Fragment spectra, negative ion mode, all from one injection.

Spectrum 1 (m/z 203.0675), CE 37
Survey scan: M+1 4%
>60% | 74.0247 [C2H4NO2-], 128.0356 [C5H6NO3-], 141.0672 [C6H9N2O2-], 185.0572 [C7H9N2O4-]
5-25% | 191.2287, 193.2038
Ion formula probably C7H11N2O5-. This ion alone may not settle the call. tR 1299 s.

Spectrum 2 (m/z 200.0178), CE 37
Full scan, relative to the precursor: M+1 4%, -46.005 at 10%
>60% | 132.0303 [C4H6NO4-]
25-60% | 88.0404 [C3H6NO2-]
5-25% | 115.0036 [C4H3O4-]
<5% | 154.0132
Ion formula C5H7NNaO6-; adduct and structure open. Class: Carboxylic acids and derivatives. This ion alone may not settle the call. tR 1108 s.

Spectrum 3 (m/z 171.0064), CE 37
>60% | 78.9592 [O3P-]
5-25% | 69.9150, 96.9695 [H2O4P-]
Ion C3H8O6P-, likely [M-H]- of C3H9O6P; structure open. tR 1415 s.
Ranked candidates for C3H9O6P [M-H]-: 28% 1,1-dihydroxypropan-2-yl dihydrogen phosphate, CC(OP(=O)(O)O)C(O)O; 16% Glycerol 3-phosphate, O=P(O)(O)OCC(O)CO; 10% Glycerol 2-phosphate, O=P(O)(O)OC(CO)CO; 46% something else

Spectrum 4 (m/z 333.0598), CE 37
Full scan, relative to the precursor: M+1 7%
>60% | 78.9590 [O3P-], 152.9961 [C3H6O5P-], 333.0586 [C9H18O11P- precursor]
25-60% | 241.0126 [C6H10O8P-]
5-25% | 96.9697 [H2O4P-], 112.9860, 123.9381, 126.9050
Ion C9H18O11P-, likely [M-H]- of C9H19O11P; structure open. tR 1210 s.
Ranked candidates for C9H19O11P [M-H]-: 38% Glycerylphosphoinositol, O=P(O)(OCC(O)CO)OC1C(O)C(O)C(O)C(O)C1O; 5% O=P(O)(OCC(O)CO)OC1OC(CO)C(O)C(O)C1O; 3% O=P(O)(OC(CO)CO)OC1C(O)C(O)C(O)C(O)C1O (in silico); 54% something else

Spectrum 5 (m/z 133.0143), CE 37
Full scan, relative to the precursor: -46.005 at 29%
>60% | 71.0139 [C3H3O2-], 115.0036 [C4H3O4-]
25-60% | 123.9887, 131.0240
Ion formula C4H5O5-; adduct and structure open. tR 1412 s.

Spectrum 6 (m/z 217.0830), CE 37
>60% | 128.0353 [C5H6NO3-]
25-60% | 88.0404 [C3H6NO2-]
5-25% | 98.9572, 181.0630 [C8H9N2O3-], 199.0734 [C8H11N2O4-]
Ion formula C8H13N2O5-; adduct and structure open. Class: Carboxylic acids and derivatives. tR 1201 s.

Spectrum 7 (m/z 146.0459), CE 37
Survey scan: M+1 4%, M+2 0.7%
>60% | 102.0562 [C4H8NO2-]
25-60% | 128.0356 [C5H6NO3-]
5-25% | 146.0463 [C5H8NO4- precursor]
Ion C5H8NO4-, likely [M-H]- of C5H9NO4; structure open. tR 1117 s.
Ranked candidates for C5H9NO4 [M-H]-: 21% glutamic acid, NC(CCC(=O)O)C(=O)O; 4% threo-beta-Methylaspartic acid, CC(C(=O)O)C(N)C(=O)O; 4% 3-Aminopentanedioic acid, NC(CC(=O)O)CC(=O)O; 71% something else

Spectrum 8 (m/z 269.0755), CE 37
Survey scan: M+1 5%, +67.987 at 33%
>60% | 207.0393 [C7H8N2NaO4-]
25-60% | 225.0490 [C7H10N2NaO5-], 269.0755 [C9H14N2NaO6- precursor]
5-25% | 126.9053, 146.1591, 150.0173 [C5H5NNaO3-], 181.0594 [C6H10N2NaO3-]
Ion C9H14N2NaO6-, likely [M+Na-2H]- of C9H16N2O6; structure open. Class: Carboxylic acids and derivatives. This ion alone may not settle the call. tR 1245 s.

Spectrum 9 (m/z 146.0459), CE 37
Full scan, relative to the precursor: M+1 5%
>60% | 102.0562 [C4H8NO2-]
25-60% | 128.0352 [C5H6NO3-]
5-25% | 62.8883, 99.9085, 146.0457 [C5H8NO4- precursor]
Ion C5H8NO4-, likely [M-H]- of C5H9NO4; structure open. tR 1142 s.
Ranked candidates for C5H9NO4 [M-H]-: 16% glutamic acid, NC(CCC(=O)O)C(=O)O; 6% threo-beta-Methylaspartic acid, CC(C(=O)O)C(N)C(=O)O; 78% something else

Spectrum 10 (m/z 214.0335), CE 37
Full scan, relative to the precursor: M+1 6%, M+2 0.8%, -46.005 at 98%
>60% | 146.0460 [C5H8NO4-]
25-60% | 102.0562 [C4H8NO2-], 168.0280 [C5H7NNaO4-]
5-25% | 128.0354 [C5H6NO3-]
<5% | 100.0405 [C4H6NO2-]
Ion formula C6H9NNaO6-; adduct and structure open. This ion alone may not settle the call. tR 1072 s.

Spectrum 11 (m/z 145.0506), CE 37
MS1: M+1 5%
>60% | 101.0608 [C5H9O2-]
25-60% | 83.0503 [C5H7O-]
5-25% | 145.0504 [C6H9O4- precursor]
<5% | 81.0346
Ion formula C6H9O4-; adduct and structure open. Class: Fatty Acyls. tR 1391 s.

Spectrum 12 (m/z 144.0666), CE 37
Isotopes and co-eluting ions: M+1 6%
>60% | 58.0296 [C2H4NO-]
5-25% | 54.9093, 140.1679, 144.0674 [C6H10NO3- precursor]
Ion C6H10NO3-, likely [M-H]- of C6H11NO3; structure open. tR 1145 s.
Ranked candidates for C6H11NO3 [M-H]-: 30% 4-acetamidobutanoate, CC(=O)NCCCC(=O)O; 70% something else

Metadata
Organism or sample type: Mus musculus
MS platform: Thermo Q Exactive Plus Orbitrap
Run details: time: 60 min after glutamine; treatment: 5 mM glutamine resupply after glutamine-free medium; genotype: wild type; material: primary hepatocytes; chromatography: Other; HILICpak VT50 2D column (150 mm x 2.0 mm, 5 µm particle size, Shodex, Japan)
Project: GLS2KO vs WT mouse hepatocytes
